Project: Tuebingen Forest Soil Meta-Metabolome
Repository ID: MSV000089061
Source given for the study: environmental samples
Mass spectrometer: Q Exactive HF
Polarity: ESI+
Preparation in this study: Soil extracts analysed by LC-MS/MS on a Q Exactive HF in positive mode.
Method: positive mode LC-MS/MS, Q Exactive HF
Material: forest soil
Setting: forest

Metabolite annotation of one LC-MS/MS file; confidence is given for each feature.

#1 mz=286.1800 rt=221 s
strong (>30%): 286.1798 [C18H24NO2+ precursor]
medium (5-30%): 74.0969 [C4H12N+] 81.0704 [C6H9+] 95.0859 [C7H11+] 107.0857 [C8H11+] 109.1014 [C8H13+] 154.1224 [C9H16NO+] 186.1487 [C10H20NO2+] 228.1377 [C15H18NO+ (loss of C3H6O)]
weak (<5%): 93.0704 [C7H9+] 123.1170 [C9H15+] 172.0745 241.1584 [C17H21O+ (loss of CH3NO)] 243.1378 [C16H19O2+ (loss of C2H5N)]
Result: The ion is C18H24NO2+. Confidence 0.90.

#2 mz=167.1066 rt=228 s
strong (>30%): 107.0858 [C8H11+ (loss of C2H4O2)] 121.1013 149.0961 [C10H13O+ (loss of H2O)]
medium (5-30%): 79.0548 [C6H7+ (loss of C4H8O2)] 81.0704 [C6H9+ (loss of C4H6O2)] 83.0860 [C6H11+ (loss of C4H4O2)] 84.9602 93.0703 [C7H9+ (loss of C3H6O2)] 95.0860 [C7H11+ (loss of C3H4O2)] 105.0702 [C8H9+ (loss of C2H6O2)] 109.0650 [C7H9O+ (loss of C3H6O)] 109.1014 [C8H13+ (loss of C2H2O2)] 123.1170 [C9H15+ (loss of CO2)] 167.1064 [C10H15O2+ precursor]
Result: The ion is C10H15O2+. Confidence 1.00.

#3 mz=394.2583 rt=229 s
strong (>30%): 394.2582 [C22H36NO5+ precursor]
medium (5-30%): 60.0450 [C2H6NO+] 147.1166 149.0960 [C10H13O+] 243.2107 [C18H27+] 253.1952 [C19H25+] 271.2052 [C19H27O+] 272.2083 299.2002 [C20H27O2+ (loss of C2H9NO3)] 317.2100
weak (<5%): 109.1014 [C8H13+] 121.1012 171.1169 [C13H15+] 376.2475
Result: The ion is C22H36NO5+. Likely class: Prenol lipids. Confidence 1.00.

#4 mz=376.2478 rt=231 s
strong (>30%): 58.0658 [C3H8N+] 100.0760 [C5H10NO+] 149.0961 [C10H13O+] 253.1947 [C19H25+] 271.2054 [C19H27O+] 299.2002 [C20H27O2+ (loss of C2H7NO2)] 317.2107 [C20H29O3+ (loss of C2H5NO)] 376.2502 [C22H34NO4+ precursor]
medium (5-30%): 60.0450 [C2H6NO+] 74.0970 [C4H12N+] 121.1012 145.1012 300.2036 330.2425 [C21H32NO2+ (loss of CH2O2)]
Result: The ion is C22H34NO4+. Likely class: Prenol lipids. Confidence 0.99.

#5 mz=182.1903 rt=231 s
strong (>30%): 182.1902 [C12H24N+ precursor]
medium (5-30%): 55.0549 [C4H7+] 69.0704 [C5H9+] 72.9377 81.0704 [C6H9+] 83.0860 [C6H11+ (loss of C6H13N)] 100.1124 [C6H14N+ (loss of C6H10)] 107.0858 113.9639 123.0805 131.9744 165.0546
weak (<5%): 95.0859 [C7H11+ (loss of C5H13N)] 121.1013
Result: The ion is C12H24N+. Confidence 1.00.

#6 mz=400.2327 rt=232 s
strong (>30%): 74.0970 167.1066 [C10H15O2+]
medium (5-30%): 57.0705 [C4H9+] 87.0445 [C4H7O2+] 89.0602 [C4H9O2+] 107.0858 [C8H11+] 135.0803 [C9H11O+] 149.0959 [C10H13O+] 161.0598 [C10H9O2+] 168.1103 283.1682 347.1848 [C20H27O5+ (loss of 2 H2O + NH3)]
weak (<5%): 75.1002 301.1802 [C19H25O3+ (loss of CH9NO4)]
Result: The ion is C20H34NO7+. Confidence 0.92.

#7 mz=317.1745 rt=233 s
strong (>30%): 107.0858 [C8H11+] 121.1013 147.0804 [C10H11O+] 149.0961 [C10H13O+] 167.1066 [C10H15O2+] 197.1323 [C15H17+] 211.1480 [C16H19+] 239.1428 [C17H19O+ (loss of C2H6O3)] 253.1586 [C18H21O+ (loss of CH2O2 + H2O)] 271.1693 [C18H23O2+ (loss of CH2O2)] 299.1640 [C19H23O3+ (loss of H2O)] 317.1752 [C19H25O4+ precursor]
medium (5-30%): 105.0702 [C8H9+] 149.0596 [C9H9O2+]
Result: Ion C19H25O4+, likely [M+H]+ of C19H24O4; structure open. Confidence 0.84.
Chance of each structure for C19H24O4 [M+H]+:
  CC1=C2C=C3CCC4C(C)(C)OC(=O)CC4(C)C3CC2OC1=O, p=0.07
  CC(=O)c1ccc2c(c1)C(O)CC1C(C)(C(=O)O)CCCC21C, p=0.04
  not listed, p=0.89

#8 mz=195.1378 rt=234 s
strong (>30%): 67.0548 [C5H7+] 69.0704 [C5H9+] 81.0704 [C6H9+] 83.0496 [C5H7O+] 85.0652 [C5H9O+] 93.0703 [C7H9+] 95.0859 [C7H11+] 101.0600 [C5H9O2+ (loss of C7H10)] 107.0857 [C8H11+ (loss of C4H8O2)] 121.0648 [C8H9O+ (loss of C4H10O)] 135.1167 [C10H15+ (loss of C2H4O2)] 151.1116 [C10H15O+ (loss of C2H4O)] 159.1167
medium (5-30%): 79.0547 [C6H7+]
Result: The ion is C12H19O2+. Confidence 1.00.

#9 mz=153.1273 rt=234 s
strong (>30%): 72.9376 81.0704 [C6H9+ (loss of C4H8O)] 107.0857 [C8H11+ (loss of C2H6O)] 109.1014 [C8H13+ (loss of C2H4O)] 113.9638 131.9742 153.1272 [C10H17O+ precursor]
medium (5-30%): 67.0548 [C5H7+ (loss of C5H10O)] 71.0497 [C4H7O+ (loss of C6H10)] 90.9481 93.0702 [C7H9+ (loss of C3H8O)] 95.0859 [C7H11+ (loss of C3H6O)] 111.0442 135.1168 [C10H15+ (loss of H2O)]
Result: The ion is C10H17O+. Confidence 1.00.
Chance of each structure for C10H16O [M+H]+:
  1,5-dimethylbicyclo[3.2.1]octan-3-one, CC12CCC(C)(CC(=O)C1)C2, p=0.08
  1,4,4-trimethylbicyclo[3.2.0]heptan-6-one, CC1(C)CCC2(C)CC(=O)C12, p=0.07
  Isopulegone, C=C(C)C1CCC(C)CC1=O, p=0.06
  7a-methyl-3,3a,4,5,6,7-hexahydro-1H-inden-2-one, CC12CCCCC1CC(=O)C2, p=0.05
  not listed, p=0.74

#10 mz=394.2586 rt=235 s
strong (>30%): 394.2588 [C22H36NO5+ precursor]
medium (5-30%): 60.0450 [C2H6NO+] 74.0970 [C4H12N+] 121.1013 131.0856 133.1012 145.1012 147.1168 149.0961 [C10H13O+] 243.2107 [C18H27+] 253.1948 [C19H25+] 271.2054 [C19H27O+] 299.2002 [C20H27O2+ (loss of C2H9NO3)] 317.2104
Result: The ion is C22H36NO5+. Confidence 1.00.

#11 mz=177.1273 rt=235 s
strong (>30%): 81.0704 [C6H9+ (loss of C6H8O)] 91.0546 [C7H7+ (loss of C5H10O)] 93.0703 [C7H9+ (loss of C5H8O)] 95.0859 [C7H11+ (loss of C5H6O)] 105.0700 [C8H9+ (loss of C4H8O)] 107.0858 [C8H11+ (loss of C4H6O)] 119.0857 [C9H11+ (loss of C3H6O)] 121.0648 [C8H9O+ (loss of C4H8)] 121.1012 133.1012 135.1167 [C10H15+ (loss of C2H2O)] 159.1167 177.1272 [C12H17O+ precursor]
medium (5-30%): 131.0856
Result: The ion is C12H17O+. Confidence 1.00.

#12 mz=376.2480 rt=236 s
strong (>30%): 58.0658 [C3H8N+] 60.0450 [C2H6NO+] 100.0760 [C5H10NO+] 145.1011 149.0960 [C10H13O+] 253.1947 [C19H25+] 271.2050 283.2051 [C20H27O+ (loss of C2H7NO3)] 299.2001 [C20H27O2+ (loss of C2H7NO2)] 301.2153 317.2104 376.2508 [C22H34NO4+ precursor]
medium (5-30%): 107.0858 [C8H11+] 121.1013
Result: The ion is C22H34NO4+. Confidence 0.99.

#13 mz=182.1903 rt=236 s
strong (>30%): 182.1902 [C12H24N+ precursor]
medium (5-30%): 55.0549 [C4H7+] 67.0549 [C5H7+] 69.0705 [C5H9+] 72.9377 81.0703 [C6H9+] 83.0860 [C6H11+ (loss of C6H13N)] 95.0859 [C7H11+ (loss of C5H13N)] 100.1124 [C6H14N+ (loss of C6H10)] 109.1015 [C8H13+ (loss of C4H11N)] 113.9638 131.9741
weak (<5%): 107.0858 165.0909
Result: The ion is C12H24N+. Confidence 0.99.

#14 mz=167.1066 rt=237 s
strong (>30%): 69.0705 [C5H9+ (loss of C5H6O2)] 79.0547 [C6H7+ (loss of C4H8O2)] 81.0704 [C6H9+ (loss of C4H6O2)] 84.9601 93.0703 [C7H9+ (loss of C3H6O2)] 95.0859 [C7H11+ (loss of C3H4O2)] 107.0858 [C8H11+ (loss of C2H4O2)] 109.0651 [C7H9O+ (loss of C3H6O)] 109.1014 [C8H13+ (loss of C2H2O2)] 121.1013 149.0959 [C10H13O+ (loss of H2O)] 167.1065 [C10H15O2+ precursor]
medium (5-30%): 67.0548 [C5H7+] 123.1169 [C9H15+ (loss of CO2)]
Result: The ion is C10H15O2+. Confidence 1.00.

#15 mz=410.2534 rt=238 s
strong (>30%): 74.0970 [C4H12N+] 410.2534 [C22H36NO6+ precursor]
medium (5-30%): 60.0451 [C2H6NO+] 107.0493 [C7H7O+] 147.0804 [C10H11O+] 269.1895 [C19H25O+] 287.2003 [C19H27O2+] 315.1949 332.2223 [C20H30NO3+ (loss of C2H6O3)] 333.2032 392.2436 [C22H34NO5+ (loss of H2O)]
weak (<5%): 58.0658 [C3H8N+] 109.1016 [C8H13+] 119.0857 [C9H11+]
Result: The ion is C22H36NO6+. Confidence 0.99.

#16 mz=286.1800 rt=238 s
strong (>30%): 286.1801 [C18H24NO2+ precursor]
medium (5-30%): 74.0970 [C4H12N+] 95.0860 [C7H11+] 161.0597 [C10H9O2+] 228.1382 [C15H18NO+ (loss of C3H6O)]
weak (<5%): 81.0704 [C6H9+] 93.0702 [C7H9+] 107.0858 [C8H11+] 109.1015 [C8H13+] 149.0963 [C10H13O+] 159.1168 172.0752 [C11H10NO+] 185.1731 243.1379 [C16H19O2+ (loss of C2H5N)]
Result: The ion is C18H24NO2+. Confidence 0.90.

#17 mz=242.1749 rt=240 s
strong (>30%): 182.1539 [C11H20NO+ (loss of C2H4O2)]
medium (5-30%): 56.0502 [C3H6N+] 67.0548 [C5H7+] 81.0704 [C6H9+] 95.0859 [C7H11+] 183.1572 187.0754 200.1644 [C11H22NO2+ (loss of C2H2O)] 216.1382 224.1645 [C13H22NO2+ (loss of H2O)] 226.1587
weak (<5%): 69.0705 [C5H9+] 147.1167 201.1678
Result: The ion is C13H24NO3+. Confidence 1.00.

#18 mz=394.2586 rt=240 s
strong (>30%): 74.0970 [C4H12N+] 149.0962 [C10H13O+] 271.2053 [C19H27O+] 299.2003 [C20H27O2+ (loss of C2H9NO3)] 394.2590 [C22H36NO5+ precursor]
medium (5-30%): 60.0451 [C2H6NO+] 131.0857 145.1013 147.1169 171.1168 [C13H15+] 253.1950 [C19H25+] 300.2036 317.2097 334.2375 [C20H32NO3+ (loss of C2H4O2)]
Result: The ion is C22H36NO5+. Likely class: Prenol lipids. Confidence 1.00.

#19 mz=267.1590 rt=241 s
strong (>30%): 95.0859 [C7H11+] 123.0805 [C8H11O+] 165.0909 [C10H13O2+] 267.1582 [C15H23O4+ precursor]
medium (5-30%): 81.0704 [C6H9+] 99.0444 [C5H7O2+] 107.0858 [C8H11+] 121.1012 137.0961 [C9H13O+] 175.1117 [C12H15O+ (loss of C3H8O3)] 177.1272 [C12H17O+ (loss of C3H6O3)] 207.1375 [C13H19O2+ (loss of C2H4O2)] 237.1485 [C14H21O3+ (loss of CH2O)] 249.1479
Result: The ion is C15H23O4+. Confidence 0.99.
Chance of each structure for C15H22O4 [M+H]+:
  CC1=COC2OC3(C)CCC4C(C)CCC1C24OO3, p=0.05
  Deoxyartemisinin, CC1CCC2C(C)C(=O)OC3OC4(C)CCC1C32O4, p=0.04
  Sporol, CC12CCC3(CO1)C1(C2)OC2CC(CO)(O1)C3(C)C2, p=0.03
  CC1C2(O)CC34CC(=O)OC3(CCC4C)C1(C)CO2, p=0.03
  not listed, p=0.85

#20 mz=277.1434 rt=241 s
strong (>30%): 107.0858 [C8H11+] 185.1323 [C14H17+ (loss of C2H4O4)] 203.1430 [C14H19O+ (loss of C2H2O3)] 213.1272 [C15H17O+ (loss of CH2O2 + H2O)] 215.1430 [C15H19O+ (loss of CH2O3)] 231.1378 [C15H19O2+ (loss of CH2O2)] 277.1422 [C16H21O4+ precursor]
medium (5-30%): 81.0704 [C6H9+] 105.0701 [C8H9+] 119.0857 [C9H11+] 145.1011 159.1167 171.1166 [C13H15+] 197.1324
Result: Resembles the [M+H]+ spectrum of parthenolide (C=C1C(=O)OC2C1CCC(C)=CCCC1(C)OC21, m/z 249.1485); the precursor differs by +CO. 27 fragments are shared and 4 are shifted. So [M+H]+ of C16H20O4. The link is tentative.

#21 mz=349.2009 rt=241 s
strong (>30%): 74.0970 107.0858 [C8H11+] 121.1013 167.1067 [C10H15O2+] 233.1535 [C15H21O2+] 285.1847 [C19H25O2+ (loss of CH2O2 + H2O)] 331.1900 [C20H27O4+ (loss of H2O)] 349.2005 [C20H29O5+ precursor]
medium (5-30%): 95.0860 [C7H11+] 149.0963 [C10H13O+] 163.0755 [C10H11O2+] 215.1433 [C15H19O+] 267.1741 [C19H23O+ (loss of CH6O4)] 303.1949
Result: The ion is C20H29O5+. Confidence 1.00.

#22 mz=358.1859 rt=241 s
strong (>30%): 74.0970 120.0557 231.1378 [C15H19O2+]
medium (5-30%): 102.0917 184.1695 [C11H22NO+] 204.1131 213.1274 [C15H17O+] 217.1221 [C14H17O2+] 226.1799 [C13H24NO2+] 232.1412 259.1326 [C16H19O3+ (loss of CH9NO4)] 276.1706 277.1435 [C16H21O4+ (loss of CH7NO3)] 323.1486 [C17H23O6+ (loss of H2O + NH3)]
Result: The ion is C17H28NO7+. Confidence 0.98.

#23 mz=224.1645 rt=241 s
strong (>30%): 182.1539 [C11H20NO+ (loss of C2H2O)]
medium (5-30%): 56.0502 [C3H6N+] 67.0548 [C5H7+] 69.0705 [C5H9+] 81.0704 [C6H9+] 82.0657 [C5H8N+] 93.0703 [C7H9+] 95.0859 [C7H11+] 105.0701 [C8H9+] 147.1168 183.1572 184.1697 207.0651 224.1645 [C13H22NO2+ precursor]
Result: The ion is C13H22NO2+. Confidence 1.00.

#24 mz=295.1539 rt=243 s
strong (>30%): 74.0970 119.0857 [C9H11+] 159.1169 171.1168 [C13H15+] 185.1324 [C14H17+] 203.1430 [C14H19O+ (loss of C2H4O4)] 231.1378 [C15H19O2+ (loss of CH2O2 + H2O)] 255.0312 273.0419
medium (5-30%): 81.0704 [C6H9+] 145.1010 213.1273 [C15H17O+ (loss of CH6O4)] 237.0210 249.1476
Result: Ion C16H23O5+, likely [M+H]+ of C16H22O5; structure open. Confidence 0.94.

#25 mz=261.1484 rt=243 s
strong (>30%): 215.1429 [C15H19O+ (loss of CH2O2)] 261.1482 [C16H21O3+ precursor]
medium (5-30%): 81.0704 [C6H9+] 95.0859 [C7H11+] 105.0702 [C8H9+] 119.0856 [C9H11+] 131.0856 133.1012 145.1012 171.1168 [C13H15+ (loss of C3H6O3)] 173.1324 [C13H17+ (loss of C3H4O3)] 197.1322 [C15H17+ (loss of CH2O2 + H2O)] 217.1225 [C14H17O2+ (loss of C2H4O)] 217.1584 [C15H21O+ (loss of CO2)]
Result: The ion is C16H21O3+. Confidence 1.00.

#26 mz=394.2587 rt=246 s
strong (>30%): 394.2588 [C22H36NO5+ precursor]
medium (5-30%): 60.0451 [C2H6NO+] 74.0970 [C4H12N+] 109.1016 [C8H13+] 147.0805 [C10H11O+] 147.1167 149.0961 [C10H13O+] 189.1274 [C13H17O+] 253.1948 [C19H25+] 271.2054 [C19H27O+] 299.1999 317.2101 334.2371 376.2480 [C22H34NO4+ (loss of H2O)]
Result: The ion is C22H36NO5+. Likely class: Prenol lipids. Confidence 1.00.

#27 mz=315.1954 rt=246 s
strong (>30%): 74.0970 95.0859 [C7H11+] 107.0858 [C8H11+] 109.1014 [C8H13+] 121.1013 133.1011 147.0804 [C10H11O+] 147.1168 161.0961 [C11H13O+] 251.1789 [C19H23+ (loss of CH2O2 + H2O)] 269.1894 [C19H25O+ (loss of CH2O2)] 315.1964 [C20H27O3+ precursor]
medium (5-30%): 119.0857 [C9H11+] 145.1012
Result: The ion is C20H27O3+. Confidence 1.00.

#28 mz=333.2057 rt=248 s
strong (>30%): 213.1272 [C15H17O+] 231.1377 [C15H19O2+] 277.1431 [C16H21O4+ (loss of C4H8)] 315.1949 [C20H27O3+ (loss of H2O)]
medium (5-30%): 107.0858 [C8H11+] 121.1012 147.0803 [C10H11O+] 185.1325 [C14H17+] 189.1273 [C13H17O+] 203.1429 [C14H19O+] 232.1412 269.1896 [C19H25O+ (loss of CH2O2 + H2O)] 287.1998 333.2065 [C20H29O4+ precursor]
Result: The ion is C20H29O4+. Confidence 1.00.

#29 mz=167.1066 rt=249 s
strong (>30%): 107.0858 [C8H11+ (loss of C2H4O2)] 109.1015 [C8H13+ (loss of C2H2O2)] 121.1013
medium (5-30%): 79.0548 [C6H7+ (loss of C4H8O2)] 81.0704 [C6H9+ (loss of C4H6O2)] 84.9602 93.0703 [C7H9+ (loss of C3H6O2)] 95.0859 [C7H11+ (loss of C3H4O2)] 105.0702 [C8H9+ (loss of C2H6O2)] 109.0651 [C7H9O+ (loss of C3H6O)] 122.1047 123.1169 [C9H15+ (loss of CO2)] 149.0961 [C10H13O+ (loss of H2O)] 167.1065 [C10H15O2+ precursor]
Result: The ion is C10H15O2+. Confidence 1.00.

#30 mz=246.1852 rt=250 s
strong (>30%): 188.1432 [C13H18N+ (loss of C3H6O)] 246.1849 [C16H24NO+ precursor]
medium (5-30%): 59.0498 [C3H7O+] 189.1465
weak (<5%): 95.0858 [C7H11+] 105.0702 [C8H9+] 107.0857 [C8H11+] 119.0856 [C9H11+] 133.1012 145.1011 159.1168 189.1271 [C13H17O+ (loss of C3H7N)] 201.1278 [C14H17O+ (loss of C2H7N)] 203.1429 [C14H19O+ (loss of C2H5N)]
Result: The ion is C16H24NO+. Confidence 0.99.
